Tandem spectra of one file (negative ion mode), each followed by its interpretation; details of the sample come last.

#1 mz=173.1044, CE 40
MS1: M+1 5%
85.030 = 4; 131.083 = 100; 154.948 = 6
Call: [M-H]- of C6H14N4O2: Arginine, NC(N)=NCCCC(N)C(=O)O. Likely class: Carboxylic acids and derivatives. Confidence 0.92. Retention time: 17.0 min.
Chance of each structure for C6H14N4O2 [M-H]-: 92% Arginine, NC(N)=NCCCC(N)C(=O)O | 8% other
Peak formulas, by exact mass: m/z 85.030 C4H5O2- | m/z 131.083 C5H11N2O2-

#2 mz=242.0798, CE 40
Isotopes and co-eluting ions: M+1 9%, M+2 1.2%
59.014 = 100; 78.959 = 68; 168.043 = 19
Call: The ion is C7H17NO6P-. Confidence 0.95. Retention time: 17.8 min.
Peak formulas, by exact mass: m/z 59.014 C2H3O2- | m/z 78.959 O3P- | m/z 168.043 C4H11NO4P-

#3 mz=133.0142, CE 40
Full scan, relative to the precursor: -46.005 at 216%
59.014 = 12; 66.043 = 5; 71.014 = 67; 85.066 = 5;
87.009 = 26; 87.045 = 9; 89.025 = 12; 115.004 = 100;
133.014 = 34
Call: Level 2: Malic acid | C4H6O5 | [M-H]- | O=C(O)CC(O)C(=O)O. Class: Hydroxy acids and derivatives. Retention time: 15.7 min.
Peak formulas, by exact mass: m/z 59.014 C2H3O2- acetate or sugar cross-ring ion | m/z 71.014 C3H3O2- | m/z 87.009 C3H3O3- | m/z 89.025 C3H5O3- | m/z 115.004 C4H3O4- | m/z 133.014 precursor

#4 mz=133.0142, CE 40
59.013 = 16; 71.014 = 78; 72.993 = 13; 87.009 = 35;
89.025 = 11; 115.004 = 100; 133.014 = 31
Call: [M-H]- of Malic acid (C4H6O5); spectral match. O=C(O)CC(O)C(=O)O Stereochemistry is not determined. (Organic acids and derivatives > Hydroxy acids and derivatives). Retention time: 16.7 min.
Peak formulas, by exact mass: m/z 59.013 C2H3O2- acetate or sugar cross-ring ion | m/z 71.014 C3H3O2- | m/z 72.993 C2HO3- | m/z 87.009 C3H3O3- | m/z 89.025 C3H5O3- | m/z 115.004 C4H3O4- | m/z 133.014 precursor

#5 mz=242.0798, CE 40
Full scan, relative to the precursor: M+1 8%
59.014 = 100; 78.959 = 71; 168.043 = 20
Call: The ion is C7H17NO6P-. Confidence 0.95. Retention time: 18.2 min.
Peak formulas, by exact mass: m/z 59.014 C2H3O2- | m/z 78.959 O3P- | m/z 168.043 C4H11NO4P-

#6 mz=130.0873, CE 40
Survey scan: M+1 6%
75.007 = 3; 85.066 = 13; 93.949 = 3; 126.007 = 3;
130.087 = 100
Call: The ion is C6H12NO2-. Confidence 0.98. Retention time: 20.7 min.
Peak formulas, by exact mass: m/z 85.066 C5H9O- | m/z 130.087 precursor

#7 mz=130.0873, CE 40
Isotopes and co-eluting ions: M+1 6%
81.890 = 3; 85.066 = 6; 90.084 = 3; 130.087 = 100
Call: The ion is C6H12NO2-. Confidence 0.98. Retention time: 19.1 min.
Peak formulas, by exact mass: m/z 85.066 C5H9O- | m/z 130.087 precursor

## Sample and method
Sample origin: Mus musculus
Acquired on: Thermo Q Exactive Orbitrap
Extract: 80% methanol
Material: T cells
Sample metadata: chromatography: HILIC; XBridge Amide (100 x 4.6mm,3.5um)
